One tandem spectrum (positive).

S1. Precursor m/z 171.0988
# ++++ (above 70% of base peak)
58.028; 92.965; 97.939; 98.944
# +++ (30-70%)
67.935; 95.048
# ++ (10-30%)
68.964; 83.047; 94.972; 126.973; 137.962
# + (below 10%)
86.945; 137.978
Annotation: Not annotated.

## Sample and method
Organism or sample type: Homo sapiens
Instrument: 6545 Q-TOF LC/MS
Study: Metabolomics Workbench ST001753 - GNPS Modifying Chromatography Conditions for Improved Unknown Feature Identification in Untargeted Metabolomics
Keywords: GNPS
Accession: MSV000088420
